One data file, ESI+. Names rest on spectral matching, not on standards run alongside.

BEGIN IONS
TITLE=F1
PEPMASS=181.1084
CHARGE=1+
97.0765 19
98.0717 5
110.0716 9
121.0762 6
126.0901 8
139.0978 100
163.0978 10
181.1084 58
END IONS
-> Fragments: 163.0978 C8H11N4+, 139.0978 C6H11N4+, 121.0762 C7H9N2+, 110.0716 C5H8N3+, 98.0717 C4H8N3+, 97.0765 C5H9N2+. The ion is C8H13N4O+. RT 2.3 min.

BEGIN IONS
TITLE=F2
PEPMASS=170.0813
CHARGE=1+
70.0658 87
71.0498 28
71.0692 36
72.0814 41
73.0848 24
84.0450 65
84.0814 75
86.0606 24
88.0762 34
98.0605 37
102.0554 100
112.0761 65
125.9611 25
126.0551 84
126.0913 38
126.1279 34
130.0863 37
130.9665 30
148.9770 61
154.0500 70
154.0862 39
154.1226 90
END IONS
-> Fragment formulas: 126.0551 C6H8NO2+, 102.0554 C4H8NO2+, 70.0658 C4H8N+. The ion is C8H12NO3+. RT 2.4 min.

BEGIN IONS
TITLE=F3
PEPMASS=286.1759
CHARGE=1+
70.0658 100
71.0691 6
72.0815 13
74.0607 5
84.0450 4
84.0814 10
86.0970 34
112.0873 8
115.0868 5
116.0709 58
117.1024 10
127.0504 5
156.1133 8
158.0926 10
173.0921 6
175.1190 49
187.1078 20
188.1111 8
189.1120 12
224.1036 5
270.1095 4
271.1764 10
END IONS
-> Fragments: 189.1120 C9H17O4+, 187.1078 C8H15N2O3+, 116.0709 C5H10NO2+, 86.0970 C5H12N+, 72.0815 C4H10N+, 70.0658 C4H8N+. Ion C13H24N3O4+, likely [M+H]+ of C13H23N3O4; structure open. RT 2.4 min.

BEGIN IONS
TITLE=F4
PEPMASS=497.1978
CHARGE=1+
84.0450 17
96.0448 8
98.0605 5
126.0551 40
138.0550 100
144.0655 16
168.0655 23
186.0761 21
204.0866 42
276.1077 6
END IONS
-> Marker ions: 204.0866 HexNAc oxonium. [M+H]+ of (NAG)(NAM)-None (C19H32N2O13); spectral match. C1(O)OC(CO)C(OC2OC(CO)C(O)C(O)C2NC(C)=O)C(OC(C)C(=O)O)C1NC(C)=O. (Organooxygen compounds). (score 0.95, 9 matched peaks). RT 2.5 min.

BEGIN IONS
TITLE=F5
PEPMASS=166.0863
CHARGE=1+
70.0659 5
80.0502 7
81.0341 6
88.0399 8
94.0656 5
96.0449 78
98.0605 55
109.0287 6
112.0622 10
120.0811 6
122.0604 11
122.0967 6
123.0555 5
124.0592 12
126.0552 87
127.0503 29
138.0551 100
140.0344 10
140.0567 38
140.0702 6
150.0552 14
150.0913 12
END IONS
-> Main product ions: 138.0551 C7H8NO2+, 126.0552 C6H8NO2+, 96.0449 C5H6NO+. The ion is C9H12NO2+. RT 2.5 min.

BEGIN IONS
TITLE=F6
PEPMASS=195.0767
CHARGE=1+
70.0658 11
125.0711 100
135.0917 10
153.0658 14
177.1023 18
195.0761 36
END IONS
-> Fragment formulas: 153.0658 C7H9N2O2+, 125.0711 C6H9N2O+, 70.0658 C4H8N+. The ion is C9H11N2O3+. RT 2.5 min.
Chance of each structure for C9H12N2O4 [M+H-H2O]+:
O=C(O)CC1NC(=O)C2CCCN2C1=O, p=0.37
other, p=0.63

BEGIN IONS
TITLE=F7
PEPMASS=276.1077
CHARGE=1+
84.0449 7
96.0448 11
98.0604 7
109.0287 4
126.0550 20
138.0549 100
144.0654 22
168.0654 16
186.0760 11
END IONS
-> Fragment formulas: 144.0654 C6H10NO3+, 138.0549 C7H8NO2+. The ion is C11H18NO7+. Likely class: Organooxygen compounds. RT 2.6 min.

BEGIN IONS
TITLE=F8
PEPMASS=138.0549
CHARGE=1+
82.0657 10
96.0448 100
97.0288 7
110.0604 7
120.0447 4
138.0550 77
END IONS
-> Peaks explained: 110.0604 C6H8NO+, 96.0448 C5H6NO+, 82.0657 C5H8N+. The ion is C7H8NO2+. RT 2.6 min.

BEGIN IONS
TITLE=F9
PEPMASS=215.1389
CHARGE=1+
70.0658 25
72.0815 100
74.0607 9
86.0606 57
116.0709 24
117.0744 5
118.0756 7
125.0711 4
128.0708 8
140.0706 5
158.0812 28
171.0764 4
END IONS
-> Assigned ions: 158.0812 C7H12NO3+, 86.0606 C4H8NO+, 72.0815 C4H10N+, 70.0658 C4H8N+. Ion C10H19N2O3+, likely [M+H]+ of C10H18N2O3; structure open. Likely class: Carboxylic acids and derivatives. RT 2.6 min.

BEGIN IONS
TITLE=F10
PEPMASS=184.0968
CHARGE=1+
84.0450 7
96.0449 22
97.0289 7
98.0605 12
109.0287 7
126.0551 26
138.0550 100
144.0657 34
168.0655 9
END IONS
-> Main product ions: 144.0657 C6H10NO3+, 138.0550 C7H8NO2+, 126.0551 C6H8NO2+. The ion is C9H14NO3+. RT 2.7 min.

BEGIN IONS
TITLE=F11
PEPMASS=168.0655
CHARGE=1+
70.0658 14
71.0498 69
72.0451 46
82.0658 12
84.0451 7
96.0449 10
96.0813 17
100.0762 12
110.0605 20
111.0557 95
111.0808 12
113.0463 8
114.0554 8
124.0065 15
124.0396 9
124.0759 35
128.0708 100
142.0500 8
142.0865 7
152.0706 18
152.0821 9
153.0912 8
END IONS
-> Main product ions: 124.0759 C7H10NO+, 110.0605 C6H8NO+, 72.0451 C3H6NO+, 71.0498 C4H7O+. The ion is C8H10NO3+. RT 2.8 min.

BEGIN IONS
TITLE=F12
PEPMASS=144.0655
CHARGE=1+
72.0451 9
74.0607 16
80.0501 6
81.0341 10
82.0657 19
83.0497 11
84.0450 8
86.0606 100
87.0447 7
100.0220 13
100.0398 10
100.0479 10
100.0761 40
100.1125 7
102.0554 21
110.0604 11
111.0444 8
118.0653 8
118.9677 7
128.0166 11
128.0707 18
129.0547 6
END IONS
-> Main product ions: 102.0554 C4H8NO2+, 100.0761 C5H10NO+, 86.0606 C4H8NO+, 82.0657 C5H8N+. The ion is C6H10NO3+. RT 2.8 min.

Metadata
Organism: Streptomyces clavuligerus
Instrument: Q Exactive
Extract: methanol
Genotype: nocE overexpression
Title: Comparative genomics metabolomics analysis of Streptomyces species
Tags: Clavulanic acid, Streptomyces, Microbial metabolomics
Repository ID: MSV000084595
